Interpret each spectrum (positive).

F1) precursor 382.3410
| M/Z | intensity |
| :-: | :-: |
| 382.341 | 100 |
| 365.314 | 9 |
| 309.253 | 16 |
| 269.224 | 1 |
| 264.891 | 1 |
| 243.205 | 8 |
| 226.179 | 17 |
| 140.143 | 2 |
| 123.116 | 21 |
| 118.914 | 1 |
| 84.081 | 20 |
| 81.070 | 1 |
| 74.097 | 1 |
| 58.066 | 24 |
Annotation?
Ion C22H44N3O2+, likely [M+H]+ of C22H43N3O2; structure open. Class: Fatty Acyls. RT 12.2 min.
Assigned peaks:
  58.066 C3H8N+
  84.081 C5H10N+
  123.116 C9H15+
  140.143 C9H18N+
  226.179 C13H24NO2+
  243.205 C13H27N2O2+
  309.253 C18H33N2O2+ loss of C4H11N
  382.341 C22H44N3O2+ (precursor)

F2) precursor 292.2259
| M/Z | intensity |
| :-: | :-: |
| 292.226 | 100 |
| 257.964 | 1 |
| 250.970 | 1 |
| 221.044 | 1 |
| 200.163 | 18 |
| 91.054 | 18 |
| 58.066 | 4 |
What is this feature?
Ion C18H30NO2+, likely [M]+ of C18H30NO2; structure open. Class: Benzene and substituted derivatives. RT 12.2 min.
Possible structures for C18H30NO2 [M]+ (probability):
  0.13 C[N+](C)(CCCCCCCCC(=O)O)Cc1ccccc1 (in silico)
  0.87 not listed
Assigned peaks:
  58.066 C3H8N+
  91.054 C7H7+
  200.163 C11H22NO2+ loss of C7H8
  292.226 C18H30NO2+ (precursor)

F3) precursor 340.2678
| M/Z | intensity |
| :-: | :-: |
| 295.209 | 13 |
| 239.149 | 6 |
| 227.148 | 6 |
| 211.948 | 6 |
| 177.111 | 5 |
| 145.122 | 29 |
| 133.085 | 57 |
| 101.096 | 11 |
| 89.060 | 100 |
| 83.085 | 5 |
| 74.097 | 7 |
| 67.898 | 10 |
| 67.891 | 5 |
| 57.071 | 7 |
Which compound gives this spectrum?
Ion C16H38NO6+, likely [M+NH4]+ of C16H34O6; structure open. Class: Organooxygen compounds. RT 12.3 min.
Possible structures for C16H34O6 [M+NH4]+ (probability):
  0.08 CCCCOCCOCCOCCOCCOCCOCC
  0.08 2-[2-[2-[2-(2-hexoxyethoxy)ethoxy]ethoxy]ethoxy]ethanol, CCCCCCOCCOCCOCCOCCOCCO
  0.84 not listed
Assigned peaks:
  57.071 C4H9+
  83.085 C6H11+
  89.060 C4H9O2+
  101.096 C6H13O+
  133.085 C6H13O3+
  145.122 C8H17O2+
  177.111 C8H17O4+
  239.149 C10H23O6+

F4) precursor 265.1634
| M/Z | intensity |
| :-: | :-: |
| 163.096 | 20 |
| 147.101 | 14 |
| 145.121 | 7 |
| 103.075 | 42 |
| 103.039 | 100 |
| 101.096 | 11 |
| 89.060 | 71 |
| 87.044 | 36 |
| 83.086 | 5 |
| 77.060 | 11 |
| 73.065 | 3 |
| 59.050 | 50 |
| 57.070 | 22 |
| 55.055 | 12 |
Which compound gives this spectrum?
Ion C12H25O6+, likely [M+H]+ of C12H24O6; structure open. Class: Carboxylic acids and derivatives. RT 12.4 min.
Assigned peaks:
  55.055 C4H7+
  57.070 C4H9+
  59.050 C3H7O+
  77.060 C3H9O2+
  83.086 C6H11+
  87.044 C4H7O2+
  89.060 C4H9O2+
  101.096 C6H13O+
  103.039 C4H7O3+
  103.075 C5H11O2+
  145.121 C8H17O2+
  147.101 C7H15O3+
  163.096 C7H15O4+

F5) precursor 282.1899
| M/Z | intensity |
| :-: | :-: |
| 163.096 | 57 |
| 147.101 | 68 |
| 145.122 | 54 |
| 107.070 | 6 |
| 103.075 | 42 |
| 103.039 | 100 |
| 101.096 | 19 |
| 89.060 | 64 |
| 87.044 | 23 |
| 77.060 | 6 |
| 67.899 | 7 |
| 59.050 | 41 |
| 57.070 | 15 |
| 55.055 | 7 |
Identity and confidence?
Ion C12H28NO6+, likely [M+NH4]+ of C12H24O6; structure open. Class: Carboxylic acids and derivatives. RT 12.4 min.
Possible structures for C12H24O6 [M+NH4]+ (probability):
  0.51 2-[2-[2-(2-butoxyethoxy)ethoxy]ethoxy]acetic acid, CCCCOCCOCCOCCOCC(=O)O
  0.49 not listed
Assigned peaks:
  55.055 C4H7+
  57.070 C4H9+
  59.050 C3H7O+
  77.060 C3H9O2+
  87.044 C4H7O2+
  89.060 C4H9O2+
  101.096 C6H13O+
  103.039 C4H7O3+
  103.075 C5H11O2+
  107.070 C4H11O3+
  145.122 C8H17O2+
  147.101 C7H15O3+
  163.096 C7H15O4+

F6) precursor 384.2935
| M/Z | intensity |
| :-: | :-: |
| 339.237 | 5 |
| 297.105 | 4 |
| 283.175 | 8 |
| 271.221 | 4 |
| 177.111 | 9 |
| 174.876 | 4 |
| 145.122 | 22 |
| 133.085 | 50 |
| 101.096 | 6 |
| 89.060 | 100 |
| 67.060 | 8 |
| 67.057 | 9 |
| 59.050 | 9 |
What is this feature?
Ion C18H42NO7+, likely [M+NH4]+ of C18H38O7; structure open. Class: Organooxygen compounds. RT 12.5 min.
Possible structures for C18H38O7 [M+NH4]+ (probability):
  0.48 CCCCOCCOCCOCCOCCOCCOCCOCC
  0.07 CCCCCCOCCOCCOCCOCCOCCOCCO
  0.45 not listed
Assigned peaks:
  59.050 C3H7O+
  89.060 C4H9O2+
  101.096 C6H13O+
  133.085 C6H13O3+
  145.122 C8H17O2+
  177.111 C8H17O4+
  283.175 C12H27O7+
  339.237 C16H35O7+ loss of C2H7N

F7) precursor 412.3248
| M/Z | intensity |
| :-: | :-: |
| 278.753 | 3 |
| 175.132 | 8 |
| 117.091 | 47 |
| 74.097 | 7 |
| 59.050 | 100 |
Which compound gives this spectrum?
Ion C20H46NO7+, likely [M+NH4]+ of C20H42O7; structure open. Class: Organooxygen compounds. RT 12.6 min.
Possible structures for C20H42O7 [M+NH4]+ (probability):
  0.24 CCOC(C)COC(C)COC(C)COC(C)COC(C)COC(C)CO
  0.20 CCOCC(C)OCC(C)OCC(C)OCC(C)OCC(C)OCC(C)O
  0.56 not listed
Assigned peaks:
  59.050 C3H7O+
  117.091 C6H13O2+
  175.132 C9H19O3+

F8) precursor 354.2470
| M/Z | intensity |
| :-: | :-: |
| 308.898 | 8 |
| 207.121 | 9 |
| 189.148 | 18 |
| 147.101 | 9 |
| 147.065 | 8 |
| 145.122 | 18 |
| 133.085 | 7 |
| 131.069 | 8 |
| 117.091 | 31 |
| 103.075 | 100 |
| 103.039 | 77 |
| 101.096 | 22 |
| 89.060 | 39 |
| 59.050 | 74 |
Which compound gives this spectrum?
Ion C16H36NO7+, likely [M+NH4]+ of C16H32O7; structure open. RT 12.6 min.
Assigned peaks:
  59.050 C3H7O+
  89.060 C4H9O2+
  101.096 C6H13O+
  103.039 C4H7O3+
  103.075 C5H11O2+
  117.091 C6H13O2+
  131.069 C6H11O3+
  133.085 C6H13O3+
  145.122 C8H17O2+
  147.065 C6H11O4+
  147.101 C7H15O3+
  189.148 C10H21O3+

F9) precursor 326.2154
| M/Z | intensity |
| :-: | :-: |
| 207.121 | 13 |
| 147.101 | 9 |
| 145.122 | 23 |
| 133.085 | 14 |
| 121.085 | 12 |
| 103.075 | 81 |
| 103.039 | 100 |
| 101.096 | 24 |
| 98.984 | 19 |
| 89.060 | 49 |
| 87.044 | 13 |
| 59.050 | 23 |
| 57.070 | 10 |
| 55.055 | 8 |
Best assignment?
Ion C14H32NO7+, likely [M+NH4]+ of C14H28O7; structure open. RT 12.7 min.
Possible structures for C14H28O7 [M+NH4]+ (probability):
  0.46 2-[2-[2-[2-(2-butoxyethoxy)ethoxy]ethoxy]ethoxy]acetic acid, CCCCOCCOCCOCCOCCOCC(=O)O
  0.54 not listed
Assigned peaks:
  55.055 C4H7+
  57.070 C4H9+
  59.050 C3H7O+
  87.044 C4H7O2+
  89.060 C4H9O2+
  101.096 C6H13O+
  103.039 C4H7O3+
  103.075 C5H11O2+
  121.085 C5H13O3+
  133.085 C6H13O3+
  145.122 C8H17O2+
  147.101 C7H15O3+

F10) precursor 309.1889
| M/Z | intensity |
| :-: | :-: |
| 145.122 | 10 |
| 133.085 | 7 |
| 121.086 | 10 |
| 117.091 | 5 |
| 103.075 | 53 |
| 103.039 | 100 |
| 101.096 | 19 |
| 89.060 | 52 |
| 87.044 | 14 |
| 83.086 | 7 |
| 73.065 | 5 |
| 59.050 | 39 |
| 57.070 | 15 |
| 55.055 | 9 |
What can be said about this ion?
Ion C14H29O7+, likely [M+H]+ of C14H28O7; structure open. RT 12.7 min.
Possible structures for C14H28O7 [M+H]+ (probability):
  0.41 2-[2-[2-[2-(2-butoxyethoxy)ethoxy]ethoxy]ethoxy]acetic acid, CCCCOCCOCCOCCOCCOCC(=O)O
  0.59 not listed
Assigned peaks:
  55.055 C4H7+
  57.070 C4H9+
  59.050 C3H7O+
  73.065 C4H9O+
  83.086 C6H11+
  87.044 C4H7O2+
  89.060 C4H9O2+
  101.096 C6H13O+
  103.039 C4H7O3+
  103.075 C5H11O2+
  117.091 C6H13O2+
  121.086 C5H13O3+
  133.085 C6H13O3+
  145.122 C8H17O2+

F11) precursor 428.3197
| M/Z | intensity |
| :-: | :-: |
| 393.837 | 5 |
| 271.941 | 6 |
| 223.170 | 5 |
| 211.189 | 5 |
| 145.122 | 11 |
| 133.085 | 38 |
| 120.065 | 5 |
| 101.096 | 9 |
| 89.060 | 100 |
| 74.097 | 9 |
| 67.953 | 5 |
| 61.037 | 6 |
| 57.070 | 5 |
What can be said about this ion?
Ion C20H46NO8+, likely [M+NH4]+ of C20H42O8; structure open. Class: Organooxygen compounds. RT 12.7 min.
Possible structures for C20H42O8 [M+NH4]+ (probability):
  0.19 CCCCOCCOCCOCCOCCOCCOCCOCCOCC
  0.05 CCCCCCOCCOCCOCCOCCOCCOCCOCCO
  0.76 not listed
Assigned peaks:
  57.070 C4H9+
  89.060 C4H9O2+
  101.096 C6H13O+
  133.085 C6H13O3+
  145.122 C8H17O2+

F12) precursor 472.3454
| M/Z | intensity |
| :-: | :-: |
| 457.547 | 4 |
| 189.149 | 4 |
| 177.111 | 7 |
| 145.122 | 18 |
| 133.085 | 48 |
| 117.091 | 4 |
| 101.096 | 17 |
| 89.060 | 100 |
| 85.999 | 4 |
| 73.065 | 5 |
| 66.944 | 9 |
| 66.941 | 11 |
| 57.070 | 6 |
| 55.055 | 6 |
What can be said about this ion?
Ion C22H50NO9+, likely [M+NH4]+ of C22H46O9; structure open. Class: Organooxygen compounds. RT 12.9 min.
Possible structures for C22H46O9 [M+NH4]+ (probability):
  0.30 CCCCOCCOCCOCCOCCOCCOCCOCCOCCOCC
  0.10 CCCCCCOCCOCCOCCOCCOCCOCCOCCOCCO
  0.60 not listed
Assigned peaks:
  55.055 C4H7+
  57.070 C4H9+
  73.065 C4H9O+
  89.060 C4H9O2+
  101.096 C6H13O+
  133.085 C6H13O3+
  145.122 C8H17O2+
  177.111 C8H17O4+

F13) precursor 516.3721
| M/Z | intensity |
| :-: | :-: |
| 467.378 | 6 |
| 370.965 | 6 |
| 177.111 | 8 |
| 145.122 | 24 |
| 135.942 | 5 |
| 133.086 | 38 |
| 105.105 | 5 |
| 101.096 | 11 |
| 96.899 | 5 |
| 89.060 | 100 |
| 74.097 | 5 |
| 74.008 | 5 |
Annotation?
Ion C24H54NO10+, likely [M+NH4]+ of C24H50O10; structure open. Class: Organooxygen compounds. RT 13.0 min.
Possible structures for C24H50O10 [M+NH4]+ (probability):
  0.18 CCCCOCCOCCOCCOCCOCCOCCOCCOCCOCCOCC
  0.07 CCCCCCOCCOCCOCCOCCOCCOCCOCCOCCOCCO
  0.75 not listed
Assigned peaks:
  89.060 C4H9O2+
  101.096 C6H13O+
  133.086 C6H13O3+
  145.122 C8H17O2+

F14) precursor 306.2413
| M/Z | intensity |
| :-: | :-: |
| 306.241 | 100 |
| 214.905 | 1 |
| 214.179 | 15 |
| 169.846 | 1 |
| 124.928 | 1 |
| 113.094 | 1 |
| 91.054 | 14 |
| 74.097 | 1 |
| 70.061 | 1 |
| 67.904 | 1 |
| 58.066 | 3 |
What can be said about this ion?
Ion C19H32NO2+, likely [M]+ of C19H32NO2; structure open. Class: Benzene and substituted derivatives. RT 13.0 min.
Possible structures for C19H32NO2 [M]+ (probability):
  0.21 C[N+](C)(CCCCCCCCCC(=O)O)Cc1ccccc1 (in silico)
  0.79 not listed
Assigned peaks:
  58.066 C3H8N+
  74.097 C4H12N+
  91.054 C7H7+
  214.179 C12H24NO2+ loss of C7H8
  306.241 C19H32NO2+ (precursor)

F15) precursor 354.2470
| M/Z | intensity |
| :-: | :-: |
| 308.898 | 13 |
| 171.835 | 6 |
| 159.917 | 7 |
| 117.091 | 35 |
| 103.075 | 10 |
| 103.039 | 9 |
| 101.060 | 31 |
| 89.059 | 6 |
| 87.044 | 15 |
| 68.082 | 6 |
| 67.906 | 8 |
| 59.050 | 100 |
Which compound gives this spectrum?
Ion C16H36NO7+, likely [M+NH4]+ of C16H32O7; structure open. RT 13.0 min.
Assigned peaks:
  59.050 C3H7O+
  87.044 C4H7O2+
  89.059 C4H9O2+
  101.060 C5H9O2+
  103.039 C4H7O3+
  103.075 C5H11O2+
  117.091 C6H13O2+

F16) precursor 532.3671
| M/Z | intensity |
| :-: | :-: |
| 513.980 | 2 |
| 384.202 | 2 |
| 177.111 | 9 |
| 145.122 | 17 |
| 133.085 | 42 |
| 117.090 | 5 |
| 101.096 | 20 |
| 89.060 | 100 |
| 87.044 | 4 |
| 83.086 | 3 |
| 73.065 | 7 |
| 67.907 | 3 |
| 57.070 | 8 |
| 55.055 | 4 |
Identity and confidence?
Ion C24H54NO11+, likely [M+NH4]+ of C24H50O11; structure open. Class: Organooxygen compounds. RT 13.1 min.
Possible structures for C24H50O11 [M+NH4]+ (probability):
  0.08 CC(CO)OCC(C)OCC(C)OCC(C)OCCOCCOCCOCCOCCOCCO (in silico)
  0.08 CCCCOCCOCCOCCOCCOCCOCCOCCOCCOCCOCCO
  0.04 CCC(C)OCCOCCOCCOCCOCCOCCOCCOCCOCCOCCO
  0.80 not listed
Assigned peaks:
  57.070 C4H9+
  73.065 C4H9O+
  89.060 C4H9O2+
  101.096 C6H13O+
  117.090 C6H13O2+
  133.085 C6H13O3+
  145.122 C8H17O2+
  177.111 C8H17O4+

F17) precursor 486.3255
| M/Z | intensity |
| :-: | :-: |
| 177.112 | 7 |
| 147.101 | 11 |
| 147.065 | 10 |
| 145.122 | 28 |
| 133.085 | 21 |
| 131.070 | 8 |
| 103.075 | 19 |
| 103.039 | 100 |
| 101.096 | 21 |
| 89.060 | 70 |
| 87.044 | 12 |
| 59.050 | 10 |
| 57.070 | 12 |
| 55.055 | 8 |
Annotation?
Ion C22H48NO10+, likely [M+NH4]+ of C22H44O10; structure open. Class: Carboxylic acids and derivatives. RT 13.1 min.
Assigned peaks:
  55.055 C4H7+
  57.070 C4H9+
  59.050 C3H7O+
  87.044 C4H7O2+
  89.060 C4H9O2+
  101.096 C6H13O+
  103.039 C4H7O3+
  103.075 C5H11O2+
  131.070 C6H11O3+
  133.085 C6H13O3+
  145.122 C8H17O2+
  147.065 C6H11O4+
  147.101 C7H15O3+
  177.112 C8H17O4+

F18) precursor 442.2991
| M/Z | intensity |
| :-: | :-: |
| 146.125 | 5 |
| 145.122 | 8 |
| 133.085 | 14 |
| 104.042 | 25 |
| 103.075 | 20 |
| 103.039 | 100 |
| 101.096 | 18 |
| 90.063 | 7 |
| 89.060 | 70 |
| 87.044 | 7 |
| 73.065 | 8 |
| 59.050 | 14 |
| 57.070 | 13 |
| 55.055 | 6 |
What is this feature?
Ion C20H44NO9+, likely [M+NH4]+ of C20H40O9; structure open. Class: Carboxylic acids and derivatives. RT 13.2 min.
Assigned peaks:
  55.055 C4H7+
  57.070 C4H9+
  59.050 C3H7O+
  73.065 C4H9O+
  87.044 C4H7O2+
  89.060 C4H9O2+
  101.096 C6H13O+
  103.039 C4H7O3+
  103.075 C5H11O2+
  133.085 C6H13O3+
  145.122 C8H17O2+

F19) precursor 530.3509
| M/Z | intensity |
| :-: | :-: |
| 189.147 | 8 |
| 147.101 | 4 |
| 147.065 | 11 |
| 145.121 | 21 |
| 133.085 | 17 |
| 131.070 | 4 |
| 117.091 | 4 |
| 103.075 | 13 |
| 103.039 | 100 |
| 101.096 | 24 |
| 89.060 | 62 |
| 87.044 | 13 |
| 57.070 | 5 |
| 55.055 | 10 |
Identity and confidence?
Ion C24H52NO11+, likely [M+NH4]+ of C24H48O11; structure open. Class: Carboxylic acids and derivatives. RT 13.2 min.
Possible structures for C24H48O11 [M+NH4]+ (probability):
  0.09 CCCCOCCOCCOCCOCCOCCOCCOCCOCCOCC(=O)OCC (in silico)
  0.05 CCOCCOCCOCCOCCOCCOCCOCCOCCOCC(=O)OC(C)(C)C
  0.86 not listed
Assigned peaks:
  55.055 C4H7+
  57.070 C4H9+
  87.044 C4H7O2+
  89.060 C4H9O2+
  101.096 C6H13O+
  103.039 C4H7O3+
  103.075 C5H11O2+
  117.091 C6H13O2+
  133.085 C6H13O3+
  145.121 C8H17O2+
  147.065 C6H11O4+
  147.101 C7H15O3+

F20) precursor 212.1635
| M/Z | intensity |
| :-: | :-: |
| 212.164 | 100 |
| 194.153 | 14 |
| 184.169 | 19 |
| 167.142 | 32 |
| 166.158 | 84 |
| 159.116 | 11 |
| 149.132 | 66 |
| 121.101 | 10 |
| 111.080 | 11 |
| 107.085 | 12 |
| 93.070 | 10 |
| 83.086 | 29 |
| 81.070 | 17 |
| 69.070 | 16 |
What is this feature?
The ion is C12H22NO2+. RT 13.3 min.
Assigned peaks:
  69.070 C5H9+
  81.070 C6H9+
  83.086 C6H11+
  93.070 C7H9+
  107.085 C8H11+
  111.080 C7H11O+
  121.101 C9H13+ loss of C3H9NO2
  149.132 C11H17+ loss of CH5NO2
  159.116 C12H15+ loss of 2 H2O + NH3
  166.158 C11H20N+ loss of CH2O2
  167.142 C11H19O+ loss of CH3NO
  184.169 C11H22NO+ loss of CO
  194.153 C12H20NO+ loss of H2O
  212.164 C12H22NO2+ (precursor)

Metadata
Source: Lentibacter algarum
Acquired on: Q Exactive Plus
Preparation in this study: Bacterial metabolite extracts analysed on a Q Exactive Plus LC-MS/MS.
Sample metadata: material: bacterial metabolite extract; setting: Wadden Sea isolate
Project: microbeMASST submission MPI Bremen
Tags: Bacteria, Metabolite extract
